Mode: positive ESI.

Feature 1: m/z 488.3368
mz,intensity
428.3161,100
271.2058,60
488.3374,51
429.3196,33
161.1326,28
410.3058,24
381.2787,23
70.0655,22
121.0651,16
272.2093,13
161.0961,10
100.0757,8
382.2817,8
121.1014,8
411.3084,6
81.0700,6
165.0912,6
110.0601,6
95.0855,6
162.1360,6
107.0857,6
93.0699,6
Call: C29H46NO5+; most likely C29H45NO5 as [M+H]+. No structure assigned. Class: Steroids and steroid derivatives. Retention time: 3.9 min.
Peak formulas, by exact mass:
  70.0655 C4H8N+
  81.0700 C6H9+
  93.0699 C7H9+
  95.0855 C7H11+
  100.0757 C5H10NO+
  107.0857 C8H11+
  110.0601 C6H8NO+
  121.0651 C8H9O+
  121.1014 C9H13+
  161.0961 C11H13O+
  161.1326 C12H17+
  165.0912 C10H13O2+
  271.2058 C19H27O+
  381.2787 C26H37O2+ loss of C3H9NO3
  410.3058 C27H40NO2+ loss of C2H6O3
  428.3161 C27H42NO3+ loss of C2H4O2
  488.3374 precursor

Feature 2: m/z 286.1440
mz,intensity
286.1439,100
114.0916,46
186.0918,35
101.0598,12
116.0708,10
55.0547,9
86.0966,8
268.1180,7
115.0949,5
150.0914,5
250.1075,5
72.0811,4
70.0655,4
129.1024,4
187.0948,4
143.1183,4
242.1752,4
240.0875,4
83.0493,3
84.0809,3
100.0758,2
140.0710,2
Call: Composition C17H20NO3+; not identified further. Retention time: 2.2 min.
Peak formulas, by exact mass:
  55.0547 C4H7+
  70.0655 C4H8N+
  72.0811 C4H10N+
  83.0493 C5H7O+
  84.0809 C5H10N+
  86.0966 C5H12N+
  100.0758 C5H10NO+ loss of C12H10O2
  101.0598 C5H9O2+ loss of C12H11NO
  114.0916 C6H12NO+ loss of C11H8O2
  116.0708 C5H10NO2+ loss of C12H10O
  140.0710 C7H10NO2+ loss of C10H10O
  150.0914 C9H12NO+ loss of C8H8O2
  186.0918 C12H12NO+ loss of C5H8O2
  286.1439 precursor

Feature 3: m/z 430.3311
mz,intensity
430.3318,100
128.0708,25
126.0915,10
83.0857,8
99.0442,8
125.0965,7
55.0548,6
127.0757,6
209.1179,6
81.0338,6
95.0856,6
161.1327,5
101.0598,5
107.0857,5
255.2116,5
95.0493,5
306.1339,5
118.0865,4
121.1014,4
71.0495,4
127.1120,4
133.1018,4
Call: Tentative composition C27H44NO3+. Retention time: 3.4 min.
Peak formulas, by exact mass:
  55.0548 C4H7+
  71.0495 C4H7O+
  81.0338 C5H5O+
  83.0857 C6H11+
  95.0493 C6H7O+
  95.0856 C7H11+
  99.0442 C5H7O2+
  101.0598 C5H9O2+
  107.0857 C8H11+
  118.0865 C5H12NO2+
  121.1014 C9H13+
  125.0965 C8H13O+
  126.0915 C7H12NO+
  127.0757 C7H11O2+
  127.1120 C8H15O+
  128.0708 C6H10NO2+
  133.1018 C10H13+
  161.1327 C12H17+
  209.1179 C12H17O3+
  255.2116 C19H27+ loss of C8H17NO3
  430.3318 precursor

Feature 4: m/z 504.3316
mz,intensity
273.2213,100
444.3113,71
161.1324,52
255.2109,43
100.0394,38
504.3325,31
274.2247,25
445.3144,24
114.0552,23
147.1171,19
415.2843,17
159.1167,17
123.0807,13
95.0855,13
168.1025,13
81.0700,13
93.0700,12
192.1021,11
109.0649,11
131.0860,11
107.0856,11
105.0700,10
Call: C29H46NO6+; most likely C29H45NO6 as [M+H]+. No structure assigned. Class: Steroids and steroid derivatives. Retention time: 3.9 min.
Peak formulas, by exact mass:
  81.0700 C6H9+
  93.0700 C7H9+
  95.0855 C7H11+
  100.0394 C4H6NO2+
  105.0700 C8H9+
  107.0856 C8H11+
  109.0649 C7H9O+
  114.0552 C5H8NO2+
  123.0807 C8H11O+
  131.0860 C10H11+
  147.1171 C11H15+
  159.1167 C12H15+
  161.1324 C12H17+
  168.1025 C9H14NO2+
  192.1021 C11H14NO2+
  255.2109 C19H27+
  273.2213 C19H29O+
  415.2843 C26H39O4+ loss of C3H7NO2
  444.3113 C27H42NO4+ loss of C2H4O2
  504.3325 precursor

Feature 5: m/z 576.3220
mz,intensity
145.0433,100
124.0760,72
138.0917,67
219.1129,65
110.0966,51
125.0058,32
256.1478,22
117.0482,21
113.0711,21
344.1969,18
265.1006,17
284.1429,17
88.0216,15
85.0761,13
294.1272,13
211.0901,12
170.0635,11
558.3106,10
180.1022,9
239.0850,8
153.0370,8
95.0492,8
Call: C29H46N5O5S+; most likely C29H45N5O5S as [M+H]+. No structure assigned. Class: Carboxylic acids and derivatives. Retention time: 2.8 min.
Peak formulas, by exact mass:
  85.0761 C4H9N2+
  88.0216 C3H6NS+
  95.0492 C6H7O+
  110.0966 C7H12N+
  113.0711 C5H9N2O+
  117.0482 C4H9N2S+
  124.0760 C7H10NO+
  125.0058 C6H5OS+
  138.0917 C8H12NO+
  145.0433 C5H9N2OS+
  153.0370 C8H9OS+
  170.0635 C8H12NOS+
  180.1022 C10H14NO2+
  211.0901 C10H15N2OS+
  219.1129 C12H15N2O2+
  256.1478 C12H22N3OS+
  558.3106 C29H44N5O4S+ loss of H2O

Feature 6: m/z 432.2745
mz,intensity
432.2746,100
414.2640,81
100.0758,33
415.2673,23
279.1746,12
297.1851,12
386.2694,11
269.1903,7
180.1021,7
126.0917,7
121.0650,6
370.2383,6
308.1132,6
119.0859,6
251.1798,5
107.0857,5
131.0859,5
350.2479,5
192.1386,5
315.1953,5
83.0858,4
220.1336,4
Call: Composition C25H38NO5+; not identified further. Retention time: 3.3 min.
Peak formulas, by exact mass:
  83.0858 C6H11+
  100.0758 C5H10NO+
  107.0857 C8H11+
  119.0859 C9H11+
  121.0650 C8H9O+
  126.0917 C7H12NO+
  131.0859 C10H11+
  180.1021 C10H14NO2+
  192.1386 C12H18NO+
  220.1336 C13H18NO2+
  251.1798 C19H23+ loss of C6H15NO5
  269.1903 C19H25O+ loss of C6H13NO4
  297.1851 C20H25O2+ loss of C5H13NO3
  315.1953 C20H27O3+ loss of C5H11NO2
  350.2479 C24H32NO+ loss of CH6O4
  370.2383 C23H32NO3+ loss of C2H6O2
  386.2694 C24H36NO3+ loss of CH2O2
  414.2640 C25H36NO4+ loss of H2O
  432.2746 precursor

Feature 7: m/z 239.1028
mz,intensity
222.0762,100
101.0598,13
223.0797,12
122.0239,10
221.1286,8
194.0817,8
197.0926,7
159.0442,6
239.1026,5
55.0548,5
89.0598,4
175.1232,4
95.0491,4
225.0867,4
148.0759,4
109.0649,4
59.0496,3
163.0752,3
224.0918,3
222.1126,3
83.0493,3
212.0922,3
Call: Composition C11H15N2O4+; not identified further. Retention time: 2.3 min.
Peak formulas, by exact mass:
  55.0548 C4H7+ loss of C7H8N2O4
  89.0598 C4H9O2+ loss of C7H6N2O2
  95.0491 C6H7O+ loss of C5H8N2O3
  101.0598 C5H9O2+ loss of C6H6N2O2
  122.0239 C6H4NO2+ loss of C5H11NO2
  159.0442 C10H7O2+ loss of CH8N2O2
  194.0817 C10H12NO3+ loss of CH3NO
  197.0926 C9H13N2O3+ loss of C2H2O
  222.0762 C11H12NO4+ loss of NH3
  239.1026 precursor

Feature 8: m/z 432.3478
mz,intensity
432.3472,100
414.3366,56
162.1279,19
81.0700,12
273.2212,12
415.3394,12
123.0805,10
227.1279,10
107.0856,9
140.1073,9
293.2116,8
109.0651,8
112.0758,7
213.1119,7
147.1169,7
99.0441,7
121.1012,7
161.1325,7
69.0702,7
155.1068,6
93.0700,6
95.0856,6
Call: C27H46NO3+; most likely C27H45NO3 as [M+H]+. No structure assigned. Retention time: 3.7 min.
Peak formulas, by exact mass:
  69.0702 C5H9+
  81.0700 C6H9+
  93.0700 C7H9+
  95.0856 C7H11+
  99.0441 C5H7O2+
  107.0856 C8H11+
  109.0651 C7H9O+
  112.0758 C6H10NO+
  121.1012 C9H13+
  123.0805 C8H11O+
  140.1073 C8H14NO+
  147.1169 C11H15+
  155.1068 C9H15O2+
  161.1325 C12H17+
  162.1279 C11H16N+
  273.2212 C19H29O+ loss of C8H17NO2
  293.2116 C18H29O3+ loss of C9H17N
  414.3366 C27H44NO2+ loss of H2O
  432.3472 precursor

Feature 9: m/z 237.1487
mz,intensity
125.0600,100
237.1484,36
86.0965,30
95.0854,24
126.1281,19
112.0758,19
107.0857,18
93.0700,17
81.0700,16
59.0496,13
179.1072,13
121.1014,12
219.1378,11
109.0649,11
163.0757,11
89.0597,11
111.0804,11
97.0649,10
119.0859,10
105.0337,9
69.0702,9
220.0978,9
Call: The ion is best explained as C14H21O3+. Retention time: 3.5 min.
Peak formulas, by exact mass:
  59.0496 C3H7O+ loss of C11H14O2
  69.0702 C5H9+ loss of C9H12O3
  81.0700 C6H9+ loss of C8H12O3
  93.0700 C7H9+ loss of C7H12O3
  95.0854 C7H11+ loss of C7H10O3
  97.0649 C6H9O+ loss of C8H12O2
  105.0337 C7H5O+ loss of C7H16O2
  107.0857 C8H11+ loss of C6H10O3
  109.0649 C7H9O+ loss of C7H12O2
  111.0804 C7H11O+ loss of C7H10O2
  119.0859 C9H11+ loss of C5H10O3
  121.1014 C9H13+ loss of C5H8O3
  125.0600 C7H9O2+ loss of C7H12O
  163.0757 C10H11O2+ loss of C4H10O
  179.1072 C11H15O2+ loss of C3H6O
  219.1378 C14H19O2+ loss of H2O
  237.1484 precursor

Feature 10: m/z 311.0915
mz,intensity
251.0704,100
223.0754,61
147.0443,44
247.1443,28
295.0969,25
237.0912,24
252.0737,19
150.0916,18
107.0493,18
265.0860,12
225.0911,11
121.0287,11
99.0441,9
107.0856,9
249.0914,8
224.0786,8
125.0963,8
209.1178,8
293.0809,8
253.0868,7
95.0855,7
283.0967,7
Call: Composition C18H15O5+; not identified further. Retention time: 3.1 min.
Peak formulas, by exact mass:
  99.0441 C5H7O2+
  107.0493 C7H7O+
  121.0287 C7H5O2+ loss of C11H10O3
  147.0443 C9H7O2+ loss of C9H8O3
  223.0754 C15H11O2+ loss of C3H4O3
  225.0911 C15H13O2+ loss of C3H2O3
  237.0912 C16H13O2+ loss of C2H2O3
  249.0914 C17H13O2+ loss of CH2O3
  251.0704 C16H11O3+ loss of C2H4O2
  253.0868 C16H13O3+ loss of C2H2O2
  265.0860 C17H13O3+ loss of CH2O2
  283.0967 C17H15O4+ loss of CO
  293.0809 C18H13O4+ loss of H2O

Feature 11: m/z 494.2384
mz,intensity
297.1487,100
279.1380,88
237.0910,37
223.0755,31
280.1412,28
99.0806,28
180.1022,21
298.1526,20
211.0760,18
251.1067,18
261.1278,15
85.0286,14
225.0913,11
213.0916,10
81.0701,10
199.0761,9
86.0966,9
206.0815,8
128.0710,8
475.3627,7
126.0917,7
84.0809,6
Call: Composition C25H36NO9+; not identified further. Retention time: 3.2 min.
Peak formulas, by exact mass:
  81.0701 C6H9+
  85.0286 C4H5O2+
  99.0806 C6H11O+
  180.1022 C10H14NO2+
  199.0761 C13H11O2+
  206.0815 C11H12NO3+
  211.0760 C14H11O2+
  213.0916 C14H13O2+
  223.0755 C15H11O2+
  225.0913 C15H13O2+
  237.0910 C16H13O2+
  251.1067 C17H15O2+
  261.1278 C19H17O+
  297.1487 C19H21O3+ loss of C6H15NO6

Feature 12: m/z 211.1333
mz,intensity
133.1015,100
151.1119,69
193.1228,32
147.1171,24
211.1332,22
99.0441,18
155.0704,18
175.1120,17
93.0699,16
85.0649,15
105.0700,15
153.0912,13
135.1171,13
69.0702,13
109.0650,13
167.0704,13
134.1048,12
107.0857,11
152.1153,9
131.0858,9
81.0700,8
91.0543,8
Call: Formula C12H18O3, ion [M+H]+. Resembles Jasmonic acid (CCC=CCC1C(=O)CCC1CC(=O)O) but not peak for peak; possibly an isomer. Retention time: 2.6 min.
Peak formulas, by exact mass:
  69.0702 C5H9+ loss of C7H10O3
  81.0700 C6H9+ loss of C6H10O3
  85.0649 C5H9O+ loss of C7H10O2
  91.0543 C7H7+ loss of C5H12O3
  93.0699 C7H9+ loss of C5H10O3
  105.0700 C8H9+ loss of C4H10O3
  107.0857 C8H11+ loss of C4H8O3
  109.0650 C7H9O+ loss of C5H10O2
  131.0858 C10H11+ loss of C2H8O3
  133.1015 C10H13+ loss of C2H6O3
  147.1171 C11H15+ loss of CH2O2 + H2O
  151.1119 C10H15O+ loss of C2H4O2
  155.0704 C8H11O3+ loss of C4H8
  175.1120 C12H15O+ loss of 2 H2O
  193.1228 C12H17O2+ loss of H2O
  211.1332 precursor

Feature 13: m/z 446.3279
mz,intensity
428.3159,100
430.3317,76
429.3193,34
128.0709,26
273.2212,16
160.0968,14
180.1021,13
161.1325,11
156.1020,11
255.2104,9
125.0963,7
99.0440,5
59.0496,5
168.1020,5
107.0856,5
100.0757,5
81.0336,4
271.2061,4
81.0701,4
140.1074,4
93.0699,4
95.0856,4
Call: Composition C27H44NO4+; not identified further. Class: Steroids and steroid derivatives. Retention time: 3.5 min.
Peak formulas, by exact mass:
  59.0496 C3H7O+
  81.0336 C5H5O+
  99.0440 C5H7O2+
  100.0757 C5H10NO+
  107.0856 C8H11+
  125.0963 C8H13O+
  128.0709 C6H10NO2+
  156.1020 C8H14NO2+
  160.0968 C7H14NO3+
  161.1325 C12H17+
  168.1020 C9H14NO2+
  180.1021 C10H14NO2+
  255.2104 C19H27+ loss of C8H17NO4
  271.2061 C19H27O+ loss of C8H17NO3
  273.2212 C19H29O+ loss of C8H15NO3
  428.3159 C27H42NO3+ loss of H2O

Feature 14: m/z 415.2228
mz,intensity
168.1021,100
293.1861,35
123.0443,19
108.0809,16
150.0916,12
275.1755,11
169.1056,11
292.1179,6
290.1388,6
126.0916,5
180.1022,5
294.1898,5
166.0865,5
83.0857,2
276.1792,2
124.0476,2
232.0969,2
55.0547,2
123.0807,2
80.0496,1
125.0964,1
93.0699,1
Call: Composition C23H31N2O5+; not identified further. Retention time: 3.7 min.
Peak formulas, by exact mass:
  108.0809 C7H10N+
  123.0443 C7H7O2+
  126.0916 C7H12NO+
  150.0916 C9H12NO+
  166.0865 C9H12NO2+
  168.1021 C9H14NO2+
  180.1022 C10H14NO2+
  275.1755 C16H23N2O2+ loss of C7H8O3
  290.1388 C16H20NO4+ loss of C7H11NO
  292.1179 C15H18NO5+ loss of C8H13N
  293.1861 C16H25N2O3+ loss of C7H6O2

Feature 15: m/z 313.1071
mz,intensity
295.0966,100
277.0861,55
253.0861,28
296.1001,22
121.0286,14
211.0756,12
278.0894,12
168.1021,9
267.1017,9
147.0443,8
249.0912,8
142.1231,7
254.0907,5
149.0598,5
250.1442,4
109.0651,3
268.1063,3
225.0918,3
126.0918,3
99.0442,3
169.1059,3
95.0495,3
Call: C18H17O5+; most likely C18H16O5 as [M+H]+. No structure assigned. Retention time: 3.0 min.
Peak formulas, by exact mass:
  121.0286 C7H5O2+ loss of C11H12O3
  147.0443 C9H7O2+ loss of C9H10O3
  149.0598 C9H9O2+ loss of C9H8O3
  211.0756 C14H11O2+ loss of C4H6O3
  249.0912 C17H13O2+ loss of CH2O2 + H2O
  253.0861 C16H13O3+ loss of C2H4O2
  267.1017 C17H15O3+ loss of CH2O2
  277.0861 C18H13O3+ loss of 2 H2O
  295.0966 C18H15O4+ loss of H2O

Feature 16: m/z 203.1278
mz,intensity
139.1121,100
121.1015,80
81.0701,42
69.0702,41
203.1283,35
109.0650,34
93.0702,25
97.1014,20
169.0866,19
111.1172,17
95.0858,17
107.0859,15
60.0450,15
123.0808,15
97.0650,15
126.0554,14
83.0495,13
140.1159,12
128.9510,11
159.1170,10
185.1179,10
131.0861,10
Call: C10H19O4+; most likely C10H18O4 as [M+H]+. No structure assigned. Class: Fatty Acyls. Retention time: 3.4 min.
Peak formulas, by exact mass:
  69.0702 C5H9+ loss of C5H10O4
  81.0701 C6H9+ loss of C4H10O4
  83.0495 C5H7O+ loss of C5H12O3
  93.0702 C7H9+ loss of C3H10O4
  95.0858 C7H11+ loss of C3H8O4
  97.0650 C6H9O+ loss of C4H10O3
  97.1014 C7H13+ loss of C3H6O4
  107.0859 C8H11+ loss of C2H8O4
  109.0650 C7H9O+ loss of C3H10O3
  111.1172 C8H15+ loss of C2H4O4
  121.1015 C9H13+ loss of CH6O4
  123.0808 C8H11O+ loss of C2H8O3
  131.0861 C10H11+ loss of H8O4
  139.1121 C9H15O+ loss of CH2O2 + H2O
  169.0866 C9H13O3+ loss of CH6O
  185.1179 C10H17O3+ loss of H2O
  203.1283 precursor
Structure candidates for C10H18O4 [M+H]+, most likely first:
  Sebacic acid, O=C(O)CCCCCCCCC(=O)O (0.49)
  not listed (0.51)

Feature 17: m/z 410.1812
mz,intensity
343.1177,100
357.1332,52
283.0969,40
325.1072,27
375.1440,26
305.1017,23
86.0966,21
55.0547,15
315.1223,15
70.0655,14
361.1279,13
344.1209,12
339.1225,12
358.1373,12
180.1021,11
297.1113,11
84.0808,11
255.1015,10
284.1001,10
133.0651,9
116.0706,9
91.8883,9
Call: Composition C20H28NO8+; not identified further. Retention time: 3.0 min.
Peak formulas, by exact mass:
  55.0547 C4H7+
  133.0651 C9H9O+
  180.1021 C10H14NO2+
  283.0969 C17H15O4+ loss of C3H13NO4
  305.1017 C16H17O6+ loss of C4H11NO2
  315.1223 C18H19O5+ loss of C2H9NO3
  325.1072 C19H17O5+ loss of CH11NO3
  339.1225 C20H19O5+ loss of H9NO3
  343.1177 C19H19O6+ loss of CH9NO2
  357.1332 C20H21O6+ loss of 2 H2O + NH3
  361.1279 C19H21O7+ loss of CH7NO
  375.1440 C20H23O7+ loss of H2O + NH3

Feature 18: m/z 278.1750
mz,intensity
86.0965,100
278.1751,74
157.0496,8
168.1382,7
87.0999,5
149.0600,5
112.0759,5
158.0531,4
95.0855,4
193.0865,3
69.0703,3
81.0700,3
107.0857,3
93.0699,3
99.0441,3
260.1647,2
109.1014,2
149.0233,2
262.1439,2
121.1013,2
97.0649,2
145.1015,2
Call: Composition C16H24NO3+; not identified further. Class: Piperidines. Retention time: 3.7 min.
Peak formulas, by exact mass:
  86.0965 C5H12N+ loss of C11H12O3
  112.0759 C6H10NO+ loss of C10H14O2
  149.0600 C9H9O2+ loss of C7H15NO
  168.1382 C10H18NO+ loss of C6H6O2
  278.1751 precursor

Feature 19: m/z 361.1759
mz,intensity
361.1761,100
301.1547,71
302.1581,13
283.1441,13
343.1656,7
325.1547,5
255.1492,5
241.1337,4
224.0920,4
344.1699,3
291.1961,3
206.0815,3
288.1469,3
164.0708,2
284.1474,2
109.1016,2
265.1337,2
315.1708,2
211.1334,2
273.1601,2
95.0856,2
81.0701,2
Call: C19H25N2O5+; most likely C19H24N2O5 as [M+H]+. No structure assigned. Class: Tetrapyrroles and derivatives. Retention time: 3.8 min.
Peak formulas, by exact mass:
  206.0815 C11H12NO3+ loss of C8H13NO2
  224.0920 C11H14NO4+ loss of C8H11NO
  241.1337 C15H17N2O+ loss of C4H8O4
  255.1492 C16H19N2O+ loss of C3H6O4
  283.1441 C17H19N2O2+ loss of C2H6O3
  301.1547 C17H21N2O3+ loss of C2H4O2
  325.1547 C19H21N2O3+ loss of 2 H2O
  343.1656 C19H23N2O4+ loss of H2O
  361.1761 precursor

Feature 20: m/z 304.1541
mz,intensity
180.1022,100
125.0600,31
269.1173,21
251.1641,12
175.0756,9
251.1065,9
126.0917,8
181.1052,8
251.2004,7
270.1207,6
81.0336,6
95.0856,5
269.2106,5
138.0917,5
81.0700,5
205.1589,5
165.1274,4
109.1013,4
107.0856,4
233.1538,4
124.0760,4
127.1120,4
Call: Composition C17H22NO4+; not identified further. Retention time: 3.7 min.
Peak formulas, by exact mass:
  81.0336 C5H5O+
  81.0700 C6H9+
  95.0856 C7H11+
  107.0856 C8H11+ loss of C9H11NO4
  109.1013 C8H13+ loss of C9H9NO4
  125.0600 C7H9O2+ loss of C10H13NO2
  165.1274 C11H17O+ loss of C6H5NO3
  175.0756 C11H11O2+ loss of C6H11NO2
  180.1022 C10H14NO2+ loss of C7H8O2
  205.1589 C14H21O+ loss of C3HNO3
  251.1065 C17H15O2+ loss of 2 H2O + NH3
  269.1173 C17H17O3+ loss of H2O + NH3

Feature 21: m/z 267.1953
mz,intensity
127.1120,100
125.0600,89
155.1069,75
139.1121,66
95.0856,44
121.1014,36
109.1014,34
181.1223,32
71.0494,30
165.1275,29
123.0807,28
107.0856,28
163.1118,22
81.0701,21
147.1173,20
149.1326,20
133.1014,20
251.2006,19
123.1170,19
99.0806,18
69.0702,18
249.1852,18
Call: Composition C16H27O3+; not identified further. Retention time: 3.7 min.
Peak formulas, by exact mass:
  69.0702 C5H9+ loss of C11H18O3
  71.0494 C4H7O+ loss of C12H20O2
  81.0701 C6H9+ loss of C10H18O3
  95.0856 C7H11+ loss of C9H16O3
  99.0806 C6H11O+ loss of C10H16O2
  107.0856 C8H11+ loss of C8H16O3
  109.1014 C8H13+ loss of C8H14O3
  121.1014 C9H13+ loss of C7H14O3
  123.0807 C8H11O+ loss of C8H16O2
  123.1170 C9H15+ loss of C7H12O3
  125.0600 C7H9O2+ loss of C9H18O
  127.1120 C8H15O+ loss of C8H12O2
  133.1014 C10H13+ loss of C6H14O3
  139.1121 C9H15O+ loss of C7H12O2
  147.1173 C11H15+ loss of C5H12O3
  149.1326 C11H17+ loss of C5H10O3
  155.1069 C9H15O2+ loss of C7H12O
  163.1118 C11H15O+ loss of C5H12O2
  165.1275 C11H17O+ loss of C5H10O2
  181.1223 C11H17O2+ loss of C5H10O
  249.1852 C16H25O2+ loss of H2O

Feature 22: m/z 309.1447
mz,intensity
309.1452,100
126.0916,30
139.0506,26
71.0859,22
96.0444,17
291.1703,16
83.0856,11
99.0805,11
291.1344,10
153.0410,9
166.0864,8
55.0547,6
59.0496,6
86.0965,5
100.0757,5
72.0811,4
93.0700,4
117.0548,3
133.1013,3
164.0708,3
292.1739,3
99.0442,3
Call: Tentative composition C15H21N2O5+. Retention time: 2.9 min.
Peak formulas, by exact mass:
  55.0547 C4H7+
  59.0496 C3H7O+
  71.0859 C5H11+
  72.0811 C4H10N+
  83.0856 C6H11+
  86.0965 C5H12N+
  93.0700 C7H9+
  96.0444 C5H6NO+
  99.0442 C5H7O2+
  99.0805 C6H11O+
  100.0757 C5H10NO+
  117.0548 C5H9O3+ loss of C10H12N2O2
  126.0916 C7H12NO+ loss of C8H9NO4
  133.1013 C10H13+ loss of C5H8N2O5
  139.0506 C6H7N2O2+ loss of C9H14O3
  164.0708 C9H10NO2+ loss of C6H11NO3
  166.0864 C9H12NO2+ loss of C6H9NO3
  291.1344 C15H19N2O4+ loss of H2O
  309.1452 precursor

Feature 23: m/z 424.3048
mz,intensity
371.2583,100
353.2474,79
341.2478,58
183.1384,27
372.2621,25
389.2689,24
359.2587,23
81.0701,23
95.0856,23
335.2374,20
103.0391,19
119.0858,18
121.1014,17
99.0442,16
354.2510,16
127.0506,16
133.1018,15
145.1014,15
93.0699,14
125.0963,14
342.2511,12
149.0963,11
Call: C24H42NO5+; most likely C24H38O5 as [M+NH4]+. No structure assigned. Class: Steroids and steroid derivatives. Retention time: 3.8 min.
Peak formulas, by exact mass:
  81.0701 C6H9+
  93.0699 C7H9+
  95.0856 C7H11+
  99.0442 C5H7O2+
  103.0391 C4H7O3+
  119.0858 C9H11+
  121.1014 C9H13+
  125.0963 C8H13O+
  133.1018 C10H13+
  145.1014 C11H13+
  149.0963 C10H13O+
  183.1384 C11H19O2+
  335.2374 C24H31O+ loss of H11NO4
  341.2478 C23H33O2+ loss of CH9NO3
  353.2474 C24H33O2+ loss of H9NO3
  359.2587 C23H35O3+ loss of CH7NO2
  371.2583 C24H35O3+ loss of 2 H2O + NH3
  389.2689 C24H37O4+ loss of H2O + NH3

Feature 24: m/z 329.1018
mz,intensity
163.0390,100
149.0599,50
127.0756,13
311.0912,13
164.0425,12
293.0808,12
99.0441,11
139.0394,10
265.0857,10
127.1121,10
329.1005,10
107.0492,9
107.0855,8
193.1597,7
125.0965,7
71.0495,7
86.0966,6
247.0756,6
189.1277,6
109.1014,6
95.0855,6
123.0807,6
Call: Composition C18H17O6+; not identified further. Retention time: 2.8 min.
Peak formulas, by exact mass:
  71.0495 C4H7O+
  95.0855 C7H11+
  99.0441 C5H7O2+
  107.0492 C7H7O+
  107.0855 C8H11+
  123.0807 C8H11O+
  127.0756 C7H11O2+
  139.0394 C7H7O3+ loss of C11H10O3
  149.0599 C9H9O2+ loss of C9H8O4
  163.0390 C9H7O3+ loss of C9H10O3
  247.0756 C17H11O2+ loss of CH6O4
  265.0857 C17H13O3+ loss of CH2O2 + H2O
  293.0808 C18H13O4+ loss of 2 H2O
  311.0912 C18H15O5+ loss of H2O
  329.1005 precursor

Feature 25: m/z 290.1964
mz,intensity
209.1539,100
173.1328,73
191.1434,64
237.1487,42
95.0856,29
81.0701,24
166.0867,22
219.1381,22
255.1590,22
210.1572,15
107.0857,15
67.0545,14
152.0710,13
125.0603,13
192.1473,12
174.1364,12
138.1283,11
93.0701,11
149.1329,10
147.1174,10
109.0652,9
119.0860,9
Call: C14H28NO5+; most likely C14H24O5 as [M+NH4]+. No structure assigned. Retention time: 3.6 min.
Peak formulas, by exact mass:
  67.0545 C5H7+
  81.0701 C6H9+
  93.0701 C7H9+ loss of C7H19NO5
  95.0856 C7H11+ loss of C7H17NO5
  107.0857 C8H11+ loss of C6H17NO5
  109.0652 C7H9O+ loss of C7H19NO4
  119.0860 C9H11+ loss of C5H17NO5
  125.0603 C7H9O2+ loss of C7H19NO3
  147.1174 C11H15+ loss of C3H13NO5
  149.1329 C11H17+ loss of C3H11NO5
  152.0710 C8H10NO2+ loss of C6H18O3
  173.1328 C13H17+ loss of CH11NO5
  191.1434 C13H19O+ loss of CH9NO4
  209.1539 C13H21O2+ loss of CH7NO3
  219.1381 C14H19O2+ loss of H9NO3
  237.1487 C14H21O3+ loss of 2 H2O + NH3
  255.1590 C14H23O4+ loss of H2O + NH3

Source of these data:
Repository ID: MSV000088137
